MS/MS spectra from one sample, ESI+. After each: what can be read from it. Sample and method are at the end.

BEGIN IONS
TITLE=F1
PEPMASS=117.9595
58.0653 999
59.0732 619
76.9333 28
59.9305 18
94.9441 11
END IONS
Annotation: Unknown. Eluted at 4.1 min.

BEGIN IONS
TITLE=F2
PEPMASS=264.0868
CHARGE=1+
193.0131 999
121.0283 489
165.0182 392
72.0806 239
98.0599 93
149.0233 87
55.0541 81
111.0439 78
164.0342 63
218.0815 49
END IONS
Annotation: The ion is C13H14NO5+. Estimated probability 0.98. Eluted at 4.1 min.
Annotated peaks: 55.0541 C4H7+; 98.0599 C5H8NO+; 111.0439 C6H7O2+; 121.0283 C7H5O2+; 149.0233 C8H5O3+; 164.0342 C8H6NO3+; 165.0182 C8H5O4+ (loss of C5H9NO); 193.0131 C9H5O5+ (loss of C4H9N); 218.0815 C12H12NO3+ (loss of CH2O2)

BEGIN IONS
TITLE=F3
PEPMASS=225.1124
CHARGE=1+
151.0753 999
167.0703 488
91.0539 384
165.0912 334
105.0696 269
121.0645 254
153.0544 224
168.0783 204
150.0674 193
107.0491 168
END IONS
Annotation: The ion is C12H17O4+. Estimated probability 1.00. Eluted at 4.1 min.
Annotated peaks: 91.0539 C7H7+; 105.0696 C8H9+; 107.0491 C7H7O+; 121.0645 C8H9O+; 150.0674 C9H10O2+•; 151.0753 C9H11O2+ (loss of C3H6O2); 153.0544 C8H9O3+ (loss of C4H8O); 165.0912 C10H13O2+ (loss of C2H4O2); 167.0703 C9H11O3+ (loss of C3H6O); 168.0783 C9H12O3+•

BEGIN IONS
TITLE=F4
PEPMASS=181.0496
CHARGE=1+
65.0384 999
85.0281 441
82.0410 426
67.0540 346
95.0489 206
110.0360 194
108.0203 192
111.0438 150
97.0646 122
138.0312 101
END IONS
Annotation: The ion is C9H9O4+. Estimated probability 1.00. Eluted at 4.1 min.
Annotated peaks: 65.0384 C5H5+; 67.0540 C5H7+; 85.0281 C4H5O2+ (loss of C5H4O2); 95.0489 C6H7O+ (loss of C3H2O3); 97.0646 C6H9O+ (loss of C3O3); 108.0203 C6H4O2+•; 110.0360 C6H6O2+•; 111.0438 C6H7O2+ (loss of C3H2O2); 138.0312 C7H6O3+•

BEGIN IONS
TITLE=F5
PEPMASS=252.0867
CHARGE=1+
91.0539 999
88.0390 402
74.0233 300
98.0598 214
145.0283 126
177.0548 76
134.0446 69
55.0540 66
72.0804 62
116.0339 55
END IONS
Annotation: [M+H]+ of C12H13NO5. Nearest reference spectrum Phenylacetylaspartic acid, C(CC(=O)O)(NC(=O)Cc1ccccc1)C(=O)O; the fit is partial, so an isomer is as likely. Eluted at 4.1 min.
Annotated peaks: 74.0233 C2H4NO2+; 88.0390 C3H6NO2+; 91.0539 C7H7+; 116.0339 C4H6NO3+; 134.0446 C4H8NO4+

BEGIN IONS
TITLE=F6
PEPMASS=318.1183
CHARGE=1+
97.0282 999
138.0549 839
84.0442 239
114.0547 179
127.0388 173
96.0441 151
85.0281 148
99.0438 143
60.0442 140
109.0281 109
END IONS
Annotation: The ion is C13H20NO8+. Estimated probability 0.99. Eluted at 4.1 min.
Annotated peaks: 60.0442 C2H6NO+; 84.0442 C4H6NO+; 85.0281 C4H5O2+; 96.0441 C5H6NO+; 97.0282 C5H5O2+; 99.0438 C5H7O2+; 109.0281 C6H5O2+; 114.0547 C5H8NO2+; 127.0388 C6H7O3+; 138.0549 C7H8NO2+

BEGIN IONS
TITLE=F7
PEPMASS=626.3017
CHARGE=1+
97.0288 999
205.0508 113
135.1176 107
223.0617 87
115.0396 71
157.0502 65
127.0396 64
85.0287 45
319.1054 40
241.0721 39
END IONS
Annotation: Ion C27H48NO15+, likely [M+NH4]+ of C27H44O15; structure open. Estimated probability 0.99. Eluted at 4.1 min.
Annotated peaks: 85.0287 C4H5O2+; 97.0288 C5H5O2+; 115.0396 C5H7O3+; 127.0396 C6H7O3+; 157.0502 C7H9O4+

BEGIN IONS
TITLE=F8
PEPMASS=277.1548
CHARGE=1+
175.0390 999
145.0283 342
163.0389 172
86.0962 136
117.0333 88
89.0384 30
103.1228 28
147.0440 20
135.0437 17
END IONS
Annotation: Ion C15H21N2O3+, likely [M+H]+ of C15H20N2O3; structure open. Class: Cinnamic acids and derivatives. Estimated probability 1.00. Eluted at 4.1 min.
Annotated peaks: 86.0962 C5H12N+; 117.0333 C8H5O+; 145.0283 C9H5O2+; 163.0389 C9H7O3+; 175.0390 C10H7O3+
Structure candidates for C15H20N2O3 [M+H]+, most likely first: 17% NCCCCCNC(=O)C=Cc1ccc2c(c1)OCO2 (in silico); 83% something else

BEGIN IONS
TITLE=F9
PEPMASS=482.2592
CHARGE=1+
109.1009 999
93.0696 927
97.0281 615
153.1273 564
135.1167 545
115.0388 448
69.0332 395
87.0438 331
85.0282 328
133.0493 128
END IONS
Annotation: Ion C21H40NO11+, likely [M+NH4]+ of C21H36O11; structure open. Estimated probability 0.94. Eluted at 4.1 min.
Annotated peaks: 69.0332 C4H5O+; 85.0282 C4H5O2+; 87.0438 C4H7O2+; 93.0696 C7H9+; 97.0281 C5H5O2+; 109.1009 C8H13+; 115.0388 C5H7O3+; 133.0493 C5H9O4+; 135.1167 C10H15+; 153.1273 C10H17O+

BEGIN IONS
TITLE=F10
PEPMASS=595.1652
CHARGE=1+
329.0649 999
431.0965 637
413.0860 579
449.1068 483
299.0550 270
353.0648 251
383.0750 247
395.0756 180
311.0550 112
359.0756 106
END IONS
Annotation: The ion is C27H31O15+. Estimated probability 1.00. Eluted at 4.2 min.
Annotated peaks: 299.0550 C16H11O6+; 311.0550 C17H11O6+; 329.0649 C17H13O7+; 353.0648 C19H13O7+; 359.0756 C18H15O8+; 383.0750 C20H15O8+; 413.0860 C21H17O9+; 431.0965 C21H19O10+; 449.1068 C21H21O11+

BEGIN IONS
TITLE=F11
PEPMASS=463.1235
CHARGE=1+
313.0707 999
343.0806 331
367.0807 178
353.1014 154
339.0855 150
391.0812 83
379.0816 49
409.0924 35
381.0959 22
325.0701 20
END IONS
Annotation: The ion is C22H23O11+. Estimated probability 1.00. Eluted at 4.2 min.
Annotated peaks: 313.0707 C17H13O6+; 339.0855 C19H15O6+; 343.0806 C18H15O7+; 353.1014 C20H17O6+; 367.0807 C20H15O7+ (loss of C2H8O4); 379.0816 C21H15O7+ (loss of CH8O4); 391.0812 C22H15O7+ (loss of H8O4)

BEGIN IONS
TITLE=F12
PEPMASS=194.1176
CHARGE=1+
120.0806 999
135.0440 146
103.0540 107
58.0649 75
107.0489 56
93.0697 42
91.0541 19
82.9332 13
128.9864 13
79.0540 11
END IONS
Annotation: The ion is C11H16NO2+. Estimated probability 1.00. Eluted at 4.2 min.
Annotated peaks: 58.0649 C3H8N+; 93.0697 C7H9+; 103.0540 C8H7+ (loss of C3H9NO2); 107.0489 C7H7O+ (loss of C4H9NO); 120.0806 C8H10N+ (loss of C3H6O2); 135.0440 C8H7O2+ (loss of C3H9N)

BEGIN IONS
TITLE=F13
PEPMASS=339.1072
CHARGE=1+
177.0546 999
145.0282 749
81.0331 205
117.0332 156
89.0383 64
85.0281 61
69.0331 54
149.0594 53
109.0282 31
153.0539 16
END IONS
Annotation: The ion is C16H19O8+. Estimated probability 1.00. Eluted at 4.3 min.
Annotated peaks: 69.0331 C4H5O+; 81.0331 C5H5O+; 85.0281 C4H5O2+; 89.0383 C7H5+; 117.0332 C8H5O+; 145.0282 C9H5O2+; 149.0594 C9H9O2+; 177.0546 C10H9O3+

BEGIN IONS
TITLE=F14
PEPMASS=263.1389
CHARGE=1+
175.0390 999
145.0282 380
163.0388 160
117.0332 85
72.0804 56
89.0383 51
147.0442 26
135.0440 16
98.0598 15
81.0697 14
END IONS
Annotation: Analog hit: Feruloylputrescine | COc1cc(C=CC(=O)NCCCCN)ccc1O | [M+H]+ | delta -2.0157 | -H2. Formula C14H18N2O3, [M+H]+. Probably two fewer hydrogens (one more ring or double bond); the site is not known. Treat the relationship as a lead only. Eluted at 4.4 min.
Annotated peaks: 72.0804 C4H10N+; 89.0383 C7H5+; 117.0332 C8H5O+; 135.0440 C8H7O2+; 145.0282 C9H5O2+; 147.0442 C9H7O2+; 175.0390 C10H7O3+ (loss of C4H12N2)

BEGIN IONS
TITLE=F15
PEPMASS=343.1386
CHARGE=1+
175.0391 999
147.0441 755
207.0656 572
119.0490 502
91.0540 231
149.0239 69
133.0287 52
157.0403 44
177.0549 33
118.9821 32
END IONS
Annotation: Ion C16H23O8+, likely [M+H]+ of C16H22O8; structure open. Class: Cinnamic acids and derivatives. Estimated probability 0.99. Eluted at 4.4 min.
Annotated peaks: 91.0540 C7H7+; 119.0490 C8H7O+; 133.0287 C8H5O2+; 147.0441 C9H7O2+; 149.0239 C8H5O3+; 175.0391 C10H7O3+; 207.0656 C11H11O4+
Structure candidates for C16H22O8 [M+H]+, most likely first: 19% COc1cc(C=CC(=O)OCC(CO)(CO)CO)cc(OC)c1O (in silico); 3% COc1cc(C=CC(=O)OCC(C)(O)C(O)CO)cc(OC)c1O (in silico); 78% something else

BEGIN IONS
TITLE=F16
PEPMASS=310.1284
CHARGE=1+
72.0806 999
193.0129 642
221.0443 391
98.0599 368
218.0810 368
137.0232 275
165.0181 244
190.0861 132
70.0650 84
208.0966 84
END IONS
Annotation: Ion C15H20NO6+, likely [M+H]+ of C15H19NO6; structure open. Estimated probability 0.80. Eluted at 4.4 min.
Annotated peaks: 70.0650 C4H8N+; 72.0806 C4H10N+; 98.0599 C5H8NO+; 137.0232 C7H5O3+; 165.0181 C8H5O4+; 190.0861 C11H12NO2+; 193.0129 C9H5O5+; 208.0966 C11H14NO3+; 218.0810 C12H12NO3+ (loss of C3H8O3); 221.0443 C11H9O5+ (loss of C4H11NO)

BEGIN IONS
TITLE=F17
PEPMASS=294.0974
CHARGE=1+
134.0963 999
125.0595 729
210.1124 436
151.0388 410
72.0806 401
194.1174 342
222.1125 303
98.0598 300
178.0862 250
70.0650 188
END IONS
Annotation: Ion C14H16NO6+, likely [M+H]+ of C14H15NO6; structure open. Estimated probability 0.72. Eluted at 4.4 min.
Annotated peaks: 70.0650 C4H8N+; 72.0806 C4H10N+; 98.0598 C5H8NO+; 125.0595 C7H9O2+; 134.0963 C9H12N+; 151.0388 C8H7O3+; 178.0862 C10H12NO2+; 194.1174 C11H16NO2+ (loss of C3O4); 210.1124 C11H16NO3+ (loss of C3O3); 222.1125 C12H16NO3+ (loss of C2O3)

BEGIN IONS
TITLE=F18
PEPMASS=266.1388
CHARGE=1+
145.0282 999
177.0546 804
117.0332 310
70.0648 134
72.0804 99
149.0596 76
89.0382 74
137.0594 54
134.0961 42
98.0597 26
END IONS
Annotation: The ion is C14H20NO4+. Estimated probability 1.00. Eluted at 4.4 min.
Annotated peaks: 70.0648 C4H8N+; 72.0804 C4H10N+; 89.0382 C7H5+; 117.0332 C8H5O+; 134.0961 C9H12N+; 137.0594 C8H9O2+; 145.0282 C9H5O2+; 149.0596 C9H9O2+; 177.0546 C10H9O3+ (loss of C4H11NO)

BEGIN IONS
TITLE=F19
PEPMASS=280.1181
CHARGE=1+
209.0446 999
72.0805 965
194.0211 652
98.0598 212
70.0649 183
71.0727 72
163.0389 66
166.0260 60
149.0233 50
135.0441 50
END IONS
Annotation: Ion C14H18NO5+, likely [M+H]+ of C14H17NO5; structure open. Estimated probability 0.87. Eluted at 4.4 min.
Annotated peaks: 70.0649 C4H8N+; 72.0805 C4H10N+; 98.0598 C5H8NO+; 135.0441 C8H7O2+; 149.0233 C8H5O3+; 163.0389 C9H7O3+; 194.0211 C9H6O5+•; 209.0446 C10H9O5+ (loss of C4H9N)

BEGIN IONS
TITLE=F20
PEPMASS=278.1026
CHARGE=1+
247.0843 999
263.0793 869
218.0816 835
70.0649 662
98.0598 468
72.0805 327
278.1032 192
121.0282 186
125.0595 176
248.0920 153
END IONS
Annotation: Ion C14H16NO5+, likely [M+H]+ of C14H15NO5; structure open. Estimated probability 0.85. Eluted at 4.4 min.
Annotated peaks: 70.0649 C4H8N+; 72.0805 C4H10N+; 98.0598 C5H8NO+; 121.0282 C7H5O2+; 125.0595 C7H9O2+; 218.0816 C12H12NO3+ (loss of C2H4O2); 247.0843 C13H13NO4+•; 248.0920 C13H14NO4+ (loss of CH2O); 263.0793 C13H13NO5+•; 278.1032 C14H16NO5+ precursor

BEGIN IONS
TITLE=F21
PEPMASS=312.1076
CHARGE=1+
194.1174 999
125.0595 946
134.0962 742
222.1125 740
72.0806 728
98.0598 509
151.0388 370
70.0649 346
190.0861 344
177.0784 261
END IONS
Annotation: Ion C14H18NO7+, likely [M+H]+ of C14H17NO7; structure open. Estimated probability 0.94. Eluted at 4.4 min.
Annotated peaks: 70.0649 C4H8N+; 72.0806 C4H10N+; 98.0598 C5H8NO+; 125.0595 C7H9O2+; 134.0962 C9H12N+; 151.0388 C8H7O3+; 177.0784 C10H11NO2+•; 190.0861 C11H12NO2+; 194.1174 C11H16NO2+; 222.1125 C12H16NO3+ (loss of C2H2O4)

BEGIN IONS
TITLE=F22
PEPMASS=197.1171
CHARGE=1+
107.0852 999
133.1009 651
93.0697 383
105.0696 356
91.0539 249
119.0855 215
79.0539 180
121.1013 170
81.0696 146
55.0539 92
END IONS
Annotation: Ion C11H17O3+, likely [M+H]+ of C11H16O3; structure open. Estimated probability 0.92. Eluted at 4.5 min.
Annotated peaks: 55.0539 C4H7+; 79.0539 C6H7+; 81.0696 C6H9+; 91.0539 C7H7+; 93.0697 C7H9+; 105.0696 C8H9+ (loss of C3H8O3); 107.0852 C8H11+ (loss of C3H6O3); 119.0855 C9H11+ (loss of C2H6O3); 121.1013 C9H13+ (loss of C2H4O3); 133.1009 C10H13+ (loss of CH2O2 + H2O)
Structure candidates for C11H16O3 [M+H]+, most likely first: 27% Loliolide, CC1(C)CC(O)CC2(C)OC(=O)C=C12; 9% 9-ethyl-8-hydroxy-4-oxatricyclo[5.2.1.02,6]decan-3-one, CCC1C(O)C2CC1C1C(=O)OCC21; 7% 8-hydroxy-5,5-dimethyl-4-oxatricyclo[5.2.1.02,6]decan-3-one, CC1(C)OC(=O)C2C3CC(O)C(C3)C21; 6% 8-ethyl-9-hydroxy-4-oxatricyclo[5.2.1.02,6]decan-3-one, CCC1C(O)C2CC1C1COC(=O)C21; 51% something else

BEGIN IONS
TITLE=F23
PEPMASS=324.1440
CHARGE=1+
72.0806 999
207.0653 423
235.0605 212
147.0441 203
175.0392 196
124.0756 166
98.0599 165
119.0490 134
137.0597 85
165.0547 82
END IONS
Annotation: The ion is C16H22NO6+. Estimated probability 0.99. Eluted at 4.5 min.
Annotated peaks: 72.0806 C4H10N+; 98.0599 C5H8NO+; 119.0490 C8H7O+; 124.0756 C7H10NO+; 137.0597 C8H9O2+; 147.0441 C9H7O2+; 165.0547 C9H9O3+; 175.0392 C10H7O3+; 207.0653 C11H11O4+; 235.0605 C12H11O5+ (loss of C4H11NO)

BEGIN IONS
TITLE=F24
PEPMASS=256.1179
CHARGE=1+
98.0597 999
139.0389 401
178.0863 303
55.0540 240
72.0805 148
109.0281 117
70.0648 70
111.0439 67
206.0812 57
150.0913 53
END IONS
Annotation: Ion C12H18NO5+, likely [M+H]+ of C12H17NO5; structure open. Estimated probability 0.97. Eluted at 4.5 min.
Annotated peaks: 55.0540 C4H7+; 70.0648 C4H8N+; 72.0805 C4H10N+; 98.0597 C5H8NO+; 109.0281 C6H5O2+; 111.0439 C6H7O2+; 139.0389 C7H7O3+; 150.0913 C9H12NO+; 178.0863 C10H12NO2+ (loss of C2H6O3); 206.0812 C11H12NO3+ (loss of CH6O2)

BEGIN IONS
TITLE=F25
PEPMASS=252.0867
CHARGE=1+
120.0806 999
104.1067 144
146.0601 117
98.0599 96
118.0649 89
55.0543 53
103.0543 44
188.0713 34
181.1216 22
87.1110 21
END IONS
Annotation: Ion C12H14NO5+, likely [M+H]+ of C12H13NO5; structure open. Estimated probability 0.96. Eluted at 4.5 min.
Annotated peaks: 55.0543 C4H7+; 98.0599 C5H8NO+; 103.0543 C8H7+; 118.0649 C8H8N+; 120.0806 C8H10N+; 146.0601 C9H8NO+
Structure candidates for C12H13NO5 [M+H]+, most likely first: 51% n-carboxyacetyl-d-phenylalanine, O=C(O)CC(=O)NC(Cc1ccccc1)C(=O)O; 49% something else

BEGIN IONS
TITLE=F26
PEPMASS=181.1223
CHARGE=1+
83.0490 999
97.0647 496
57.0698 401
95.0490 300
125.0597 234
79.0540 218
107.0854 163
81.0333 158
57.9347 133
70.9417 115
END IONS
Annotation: Ion C11H17O2+, likely [M+H]+ of C11H16O2; structure open. Estimated probability 0.95. Eluted at 4.6 min.
Annotated peaks: 57.0698 C4H9+; 79.0540 C6H7+; 81.0333 C5H5O+; 83.0490 C5H7O+ (loss of C6H10O); 95.0490 C6H7O+ (loss of C5H10O); 97.0647 C6H9O+ (loss of C5H8O); 107.0854 C8H11+ (loss of C3H6O2); 125.0597 C7H9O2+ (loss of C4H8)

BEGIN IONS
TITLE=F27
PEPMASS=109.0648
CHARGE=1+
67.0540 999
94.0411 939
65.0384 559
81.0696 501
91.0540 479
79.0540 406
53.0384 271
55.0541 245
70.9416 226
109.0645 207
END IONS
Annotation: Ion C7H9O+, likely [M+H]+ of C7H8O; structure open. Estimated probability 0.96. Eluted at 4.6 min.
Annotated peaks: 53.0384 C4H5+ (loss of C3H4O); 55.0541 C4H7+ (loss of C3H2O); 65.0384 C5H5+ (loss of C2H4O); 67.0540 C5H7+ (loss of C2H2O); 79.0540 C6H7+ (loss of CH2O); 81.0696 C6H9+ (loss of CO); 91.0540 C7H7+ (loss of H2O); 94.0411 C6H6O+•; 109.0645 C7H9O+ precursor

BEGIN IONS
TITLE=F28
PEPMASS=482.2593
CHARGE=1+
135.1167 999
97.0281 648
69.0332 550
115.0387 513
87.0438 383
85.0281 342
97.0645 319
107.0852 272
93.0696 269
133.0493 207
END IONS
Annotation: Ion C21H40NO11+, likely [M+NH4]+ of C21H36O11; structure open. Class: Prenol lipids. Estimated probability 0.96. Eluted at 4.6 min.
Annotated peaks: 69.0332 C4H5O+; 85.0281 C4H5O2+; 87.0438 C4H7O2+; 93.0696 C7H9+; 97.0281 C5H5O2+; 97.0645 C6H9O+; 107.0852 C8H11+; 115.0387 C5H7O3+; 133.0493 C5H9O4+; 135.1167 C10H15+

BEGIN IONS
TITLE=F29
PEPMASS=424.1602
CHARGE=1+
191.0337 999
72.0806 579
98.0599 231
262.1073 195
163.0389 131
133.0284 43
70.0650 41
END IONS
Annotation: The ion is C20H26NO9+. Estimated probability 0.99. Eluted at 4.6 min.
Annotated peaks: 70.0650 C4H8N+; 72.0806 C4H10N+; 98.0599 C5H8NO+; 133.0284 C8H5O2+; 163.0389 C9H7O3+; 191.0337 C10H7O4+; 262.1073 C14H16NO4+

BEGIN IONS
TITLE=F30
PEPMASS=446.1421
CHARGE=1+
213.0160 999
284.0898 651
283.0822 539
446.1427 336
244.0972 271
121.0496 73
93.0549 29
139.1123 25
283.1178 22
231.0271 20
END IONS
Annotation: Ion C20H25NNaO9+, likely [M+Na]+ of C20H25NO9; structure open. This ion alone may not settle the call. Estimated probability 0.92. Eluted at 4.6 min.
Annotated peaks: 121.0496 C4H9O4+; 213.0160 C10H6NaO4+; 244.0972 C14H14NO3+; 284.0898 C14H15NNaO4+; 446.1427 C20H25NNaO9+ precursor

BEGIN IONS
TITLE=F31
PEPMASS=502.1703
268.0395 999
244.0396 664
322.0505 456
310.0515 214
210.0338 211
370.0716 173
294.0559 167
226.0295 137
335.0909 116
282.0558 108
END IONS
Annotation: Unassigned. Eluted at 4.6 min.

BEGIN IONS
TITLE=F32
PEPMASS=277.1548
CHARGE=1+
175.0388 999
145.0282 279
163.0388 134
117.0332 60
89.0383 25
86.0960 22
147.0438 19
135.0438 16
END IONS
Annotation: Ion C15H21N2O3+, likely [M+H]+ of C15H20N2O3; structure open. Estimated probability 1.00. Eluted at 4.7 min.
Annotated peaks: 117.0332 C8H5O+; 145.0282 C9H5O2+; 163.0388 C9H7O3+; 175.0388 C10H7O3+
Structure candidates for C15H20N2O3 [M+H]+, most likely first: 17% NCCCCCNC(=O)C=Cc1ccc2c(c1)OCO2 (in silico); 83% something else

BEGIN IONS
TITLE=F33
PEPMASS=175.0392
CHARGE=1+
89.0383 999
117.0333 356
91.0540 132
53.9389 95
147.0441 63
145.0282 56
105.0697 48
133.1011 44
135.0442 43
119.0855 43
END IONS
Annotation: The ion is C10H7O3+. Estimated probability 1.00. Eluted at 4.7 min.
Annotated peaks: 89.0383 C7H5+ (loss of C3H2O3); 91.0540 C7H7+ (loss of C3O3); 117.0333 C8H5O+ (loss of C2H2O2); 145.0282 C9H5O2+ (loss of CH2O); 147.0441 C9H7O2+ (loss of CO)

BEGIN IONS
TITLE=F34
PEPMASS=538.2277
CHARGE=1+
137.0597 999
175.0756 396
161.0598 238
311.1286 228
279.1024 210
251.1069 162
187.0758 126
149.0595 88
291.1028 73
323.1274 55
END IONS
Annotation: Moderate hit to Dehydrodiconiferyl alcohol 4-O-beta-D-glucopyranoside, c1cc(OC2OC(CO)C(O)C(O)C2O)c(OC)cc1C1Oc2c(OC)cc(C=CCO)cc2C1CO; C26H32O11 as [M+NH4]+. The formula is firmer than the structure. Eluted at 4.7 min.
Annotated peaks: 137.0597 C8H9O2+; 149.0595 C9H9O2+; 161.0598 C10H9O2+; 175.0756 C11H11O2+; 187.0758 C12H11O2+; 251.1069 C17H15O2+

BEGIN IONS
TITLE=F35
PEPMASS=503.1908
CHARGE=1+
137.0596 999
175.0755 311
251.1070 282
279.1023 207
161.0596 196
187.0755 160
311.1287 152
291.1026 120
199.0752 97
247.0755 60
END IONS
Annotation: C26H32O11, seen as [M+H-H2O]+. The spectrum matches Dehydrodiconiferyl alcohol 4-O-beta-D-glucopyranoside, COc1cc(C2Oc3c(OC)cc(C=CCO)cc3C2CO)ccc1OC1OC(CO)C(O)C(O)C1O (MSI level 2). Stereochemistry is not determined. Eluted at 4.7 min.
Annotated peaks: 137.0596 C8H9O2+; 161.0596 C10H9O2+; 175.0755 C11H11O2+; 187.0755 C12H11O2+; 199.0752 C13H11O2+; 247.0755 C17H11O2+; 251.1070 C17H15O2+

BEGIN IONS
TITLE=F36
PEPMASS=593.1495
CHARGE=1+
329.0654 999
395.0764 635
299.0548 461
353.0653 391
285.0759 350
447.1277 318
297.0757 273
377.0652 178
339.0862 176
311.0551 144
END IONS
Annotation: Ion C27H29O15+, likely [M+H]+ of C27H28O15; structure open. Estimated probability 0.94. Eluted at 4.7 min.
Annotated peaks: 285.0759 C16H13O5+; 297.0757 C17H13O5+; 299.0548 C16H11O6+; 311.0551 C17H11O6+; 329.0654 C17H13O7+; 339.0862 C19H15O6+; 353.0653 C19H13O7+; 395.0764 C21H15O8+; 447.1277 C22H23O10+
Structure candidates for C27H28O15 [M+H]+, most likely first: 49% CC(O)(CC(=O)O)CC(=O)OCC1OC(c2c(O)cc3oc(-c4ccc(O)c(O)c4)cc(=O)c3c2O)C(O)C(O)C1O; 51% something else

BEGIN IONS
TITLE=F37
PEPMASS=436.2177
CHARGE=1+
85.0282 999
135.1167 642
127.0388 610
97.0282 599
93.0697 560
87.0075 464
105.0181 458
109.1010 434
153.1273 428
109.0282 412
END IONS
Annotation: Ion C19H34NO10+, likely [M+NH4]+ of C19H30O10; structure open. Estimated probability 0.97. Eluted at 4.8 min.
Annotated peaks: 85.0282 C4H5O2+; 87.0075 C3H3O3+; 93.0697 C7H9+; 97.0282 C5H5O2+; 105.0181 C3H5O4+; 109.0282 C6H5O2+; 109.1010 C8H13+; 127.0388 C6H7O3+; 135.1167 C10H15+; 153.1273 C10H17O+
Structure candidates for C19H30O10 [M+NH4]+, most likely first: 11% CC(C)C1=CC(OC2OC(COC(=O)CC(=O)O)C(O)C(O)C2O)C(C)(O)CC1; 4% CC(C)C1=C(OC2OC(COC(=O)CC(=O)O)C(O)C(O)C2O)CC(C)(O)CC1; 85% something else

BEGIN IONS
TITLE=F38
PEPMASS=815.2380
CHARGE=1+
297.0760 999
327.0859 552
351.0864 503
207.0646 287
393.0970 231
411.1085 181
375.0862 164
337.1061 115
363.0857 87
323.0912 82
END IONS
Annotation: Ion C39H43O19+, likely [M+H]+ of C39H42O19; structure open. Estimated probability 0.97. Eluted at 4.8 min.
Annotated peaks: 207.0646 C11H11O4+; 297.0760 C17H13O5+; 323.0912 C19H15O5+; 327.0859 C18H15O6+; 337.1061 C20H17O5+; 351.0864 C20H15O6+; 363.0857 C21H15O6+; 375.0862 C22H15O6+; 393.0970 C22H17O7+
Structure candidates for C39H42O19 [M+H]+, most likely first: 24% Spinosin 6'''-(E)-sinapoyl ester, COc1cc(C=CC(=O)OCC2OC(OC3C(c4c(OC)cc5oc(-c6ccc(O)cc6)cc(=O)c5c4O)OC(CO)C(O)C3O)C(O)C(O)C2O)cc(OC)c1O; 76% something else

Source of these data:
Organism or sample type: Piper
Mass spectrometer: Orbitrap ID-X
Preparation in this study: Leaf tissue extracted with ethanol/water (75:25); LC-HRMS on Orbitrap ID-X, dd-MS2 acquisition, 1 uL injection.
Material: leaf
Method: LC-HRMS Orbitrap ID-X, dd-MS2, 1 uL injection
Extract: ethanol/water 75:25
Study: Piper Plants LC-HRMS Screening
